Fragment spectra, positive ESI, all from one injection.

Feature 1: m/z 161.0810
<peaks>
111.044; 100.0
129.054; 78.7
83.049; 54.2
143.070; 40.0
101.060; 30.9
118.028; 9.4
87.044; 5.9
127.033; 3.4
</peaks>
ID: C7H13O4+; most likely C7H12O4 as [M+H]+. No structure assigned. Estimated probability 1.00. Retention 214 s.
Chance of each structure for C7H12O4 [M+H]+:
  Methyl hexanedioate, COC(=O)CCCCC(=O)O (0.20)
  pimelic acid, O=C(O)CCCCCC(=O)O (0.05)
  none of these (0.75)

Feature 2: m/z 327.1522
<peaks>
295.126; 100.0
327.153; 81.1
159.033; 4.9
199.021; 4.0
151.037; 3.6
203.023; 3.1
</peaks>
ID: No confident match or formula. Retention 218 s.

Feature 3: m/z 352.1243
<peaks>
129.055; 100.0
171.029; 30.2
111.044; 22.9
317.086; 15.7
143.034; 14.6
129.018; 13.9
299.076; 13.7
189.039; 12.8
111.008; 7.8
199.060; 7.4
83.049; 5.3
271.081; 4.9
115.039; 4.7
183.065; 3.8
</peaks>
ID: Fragments: 171.029 C7H7O5+, 129.055 C6H9O3+. The ion is C13H22NO10+. Estimated probability 0.99. Retention 214 s.

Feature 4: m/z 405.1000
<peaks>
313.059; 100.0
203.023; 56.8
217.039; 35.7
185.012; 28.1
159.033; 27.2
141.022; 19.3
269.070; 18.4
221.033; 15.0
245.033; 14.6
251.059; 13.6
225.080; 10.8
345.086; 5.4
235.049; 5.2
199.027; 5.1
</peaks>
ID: Not annotated. Retention 210 s.

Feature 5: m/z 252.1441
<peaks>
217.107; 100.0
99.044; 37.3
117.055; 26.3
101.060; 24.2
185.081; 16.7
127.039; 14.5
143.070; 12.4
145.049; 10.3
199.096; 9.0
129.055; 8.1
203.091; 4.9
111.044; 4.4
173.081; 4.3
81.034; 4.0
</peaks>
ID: C10H22NO6+; most likely C10H18O6 as [M+NH4]+. No structure assigned. Estimated probability 0.96. Retention 217 s.

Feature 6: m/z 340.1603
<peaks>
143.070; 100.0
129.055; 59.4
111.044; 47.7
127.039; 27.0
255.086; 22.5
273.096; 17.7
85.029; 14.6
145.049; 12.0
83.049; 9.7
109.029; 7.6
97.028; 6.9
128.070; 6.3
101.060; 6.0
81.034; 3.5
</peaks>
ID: C13H26NO9+; most likely C13H22O9 as [M+NH4]+. No structure assigned. Estimated probability 0.96. Retention 211 s.

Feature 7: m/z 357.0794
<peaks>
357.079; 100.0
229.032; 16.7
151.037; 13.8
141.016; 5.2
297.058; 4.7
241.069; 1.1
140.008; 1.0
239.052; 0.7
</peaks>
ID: C13H18NaO10+; most likely C13H18O10 as [M+Na]+. No structure assigned. Class: Carboxylic acids and derivatives. Estimated probability 0.91. Retention 213 s.

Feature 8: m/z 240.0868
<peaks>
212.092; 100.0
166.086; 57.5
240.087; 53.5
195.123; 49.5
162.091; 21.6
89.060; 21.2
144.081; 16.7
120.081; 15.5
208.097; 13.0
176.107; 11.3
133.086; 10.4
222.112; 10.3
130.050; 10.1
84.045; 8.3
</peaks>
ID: The ion is C11H14NO5+. Estimated probability 0.99. Retention 213 s.

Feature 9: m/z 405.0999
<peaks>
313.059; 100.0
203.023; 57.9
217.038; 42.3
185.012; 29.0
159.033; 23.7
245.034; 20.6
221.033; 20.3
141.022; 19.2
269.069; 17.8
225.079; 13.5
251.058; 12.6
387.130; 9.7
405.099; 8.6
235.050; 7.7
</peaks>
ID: Unknown. Retention 216 s.

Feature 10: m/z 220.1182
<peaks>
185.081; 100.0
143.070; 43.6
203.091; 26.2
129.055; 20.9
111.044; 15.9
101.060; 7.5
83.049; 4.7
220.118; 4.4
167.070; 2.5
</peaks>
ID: The ion is C9H18NO5+. Estimated probability 1.00. Retention 209 s.

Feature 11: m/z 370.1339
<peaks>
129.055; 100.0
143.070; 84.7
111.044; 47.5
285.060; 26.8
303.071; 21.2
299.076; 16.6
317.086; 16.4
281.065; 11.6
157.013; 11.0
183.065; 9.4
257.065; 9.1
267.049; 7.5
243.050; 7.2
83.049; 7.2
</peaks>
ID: C13H24NO11+; most likely C13H20O11 as [M+NH4]+. No structure assigned. Estimated probability 0.99. Retention 215 s.

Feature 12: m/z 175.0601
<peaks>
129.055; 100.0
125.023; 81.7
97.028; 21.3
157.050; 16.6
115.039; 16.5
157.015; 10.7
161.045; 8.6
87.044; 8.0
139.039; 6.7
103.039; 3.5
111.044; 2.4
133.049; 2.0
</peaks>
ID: Fragments: 129.055 C6H9O3+, 125.023 C6H5O3+. The ion is C7H11O5+. Estimated probability 1.00. Retention 216 s.

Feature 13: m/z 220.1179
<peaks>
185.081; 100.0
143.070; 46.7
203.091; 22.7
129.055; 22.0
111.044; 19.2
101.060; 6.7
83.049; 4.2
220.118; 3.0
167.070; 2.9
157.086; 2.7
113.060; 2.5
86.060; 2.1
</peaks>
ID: Main product ions: 185.081 C9H13O4+, 143.070 C7H11O3+. The ion is C9H18NO5+. Estimated probability 1.00. Retention 215 s.

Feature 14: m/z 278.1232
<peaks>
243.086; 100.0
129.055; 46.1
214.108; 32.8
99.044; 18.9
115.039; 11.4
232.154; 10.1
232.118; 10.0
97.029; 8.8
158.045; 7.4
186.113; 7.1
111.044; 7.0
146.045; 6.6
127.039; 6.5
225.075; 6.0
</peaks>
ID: Fragments: 243.086 C11H15O6+, 214.108 C10H16NO4+, 129.055 C6H9O3+. The ion is C11H20NO7+. Estimated probability 0.99. Retention 213 s.

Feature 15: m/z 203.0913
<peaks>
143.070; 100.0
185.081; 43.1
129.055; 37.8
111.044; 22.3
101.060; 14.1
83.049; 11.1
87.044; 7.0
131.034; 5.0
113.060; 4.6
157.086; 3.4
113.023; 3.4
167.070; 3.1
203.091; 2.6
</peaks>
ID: Main product ions: 185.081 C9H13O4+, 143.070 C7H11O3+. The ion is C9H15O5+. Estimated probability 1.00. Retention 218 s.

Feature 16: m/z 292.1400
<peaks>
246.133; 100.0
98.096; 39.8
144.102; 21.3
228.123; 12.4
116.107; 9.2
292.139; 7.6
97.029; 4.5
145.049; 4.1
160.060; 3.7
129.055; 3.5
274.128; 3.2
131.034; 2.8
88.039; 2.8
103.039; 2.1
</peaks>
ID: Peaks explained: 246.133 C11H20NO5+, 98.096 C6H12N+. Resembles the [M+H]+ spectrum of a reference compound (CCC(C)C(NC(C)C(O)O)C(=O)O, m/z 206.1387); the precursor differs by +C3H2O3. So [M+H]+ of C12H21NO7. Treat the relationship as a lead only. Retention 214 s.

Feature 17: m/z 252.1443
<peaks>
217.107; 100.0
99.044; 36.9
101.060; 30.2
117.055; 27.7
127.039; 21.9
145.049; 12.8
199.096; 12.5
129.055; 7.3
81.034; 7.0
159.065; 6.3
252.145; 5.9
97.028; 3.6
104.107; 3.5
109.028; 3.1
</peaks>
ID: C10H22NO6+; most likely C10H18O6 as [M+NH4]+. No structure assigned. Estimated probability 0.96. Retention 211 s.

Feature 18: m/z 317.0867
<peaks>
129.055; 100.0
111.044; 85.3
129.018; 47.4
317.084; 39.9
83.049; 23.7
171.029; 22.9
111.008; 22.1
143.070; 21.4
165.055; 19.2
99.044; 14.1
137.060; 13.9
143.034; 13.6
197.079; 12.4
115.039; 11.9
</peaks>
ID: Fragment formulas: 129.055 C6H9O3+, 129.018 C5H5O4+, 111.044 C6H7O2+. Level 4: C13H17O9+. Retention 209 s.

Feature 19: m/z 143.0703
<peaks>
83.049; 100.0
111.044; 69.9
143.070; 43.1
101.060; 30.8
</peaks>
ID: The ion is C7H11O3+. Estimated probability 1.00. Retention 213 s.
Chance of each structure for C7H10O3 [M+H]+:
  4,4-dimethoxycyclopent-2-en-1-one, COC1(OC)C=CC(=O)C1 (0.16)
  3,4-dimethoxycyclopent-2-en-1-one, COC1=CC(=O)CC1OC (0.11)
  3,5-dimethoxycyclopent-2-en-1-one, COC1=CC(=O)C(OC)C1 (0.03)
  none of these (0.70)

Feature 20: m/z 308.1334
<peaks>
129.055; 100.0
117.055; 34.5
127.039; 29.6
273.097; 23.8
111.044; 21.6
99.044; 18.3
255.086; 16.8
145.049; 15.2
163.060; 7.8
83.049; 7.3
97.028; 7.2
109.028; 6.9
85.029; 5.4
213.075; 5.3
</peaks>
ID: C12H22NO8+; most likely C12H18O8 as [M+NH4]+. No structure assigned. Estimated probability 0.98. Retention 211 s.

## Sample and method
Organism or sample type: Serratia plymuthica
Acquired on: Q-Exactive
Preparation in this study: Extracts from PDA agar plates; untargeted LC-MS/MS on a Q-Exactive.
Medium: PDA agar
Treatment: monoculture
Project: Fusarium - Serratia Interaction
Keywords: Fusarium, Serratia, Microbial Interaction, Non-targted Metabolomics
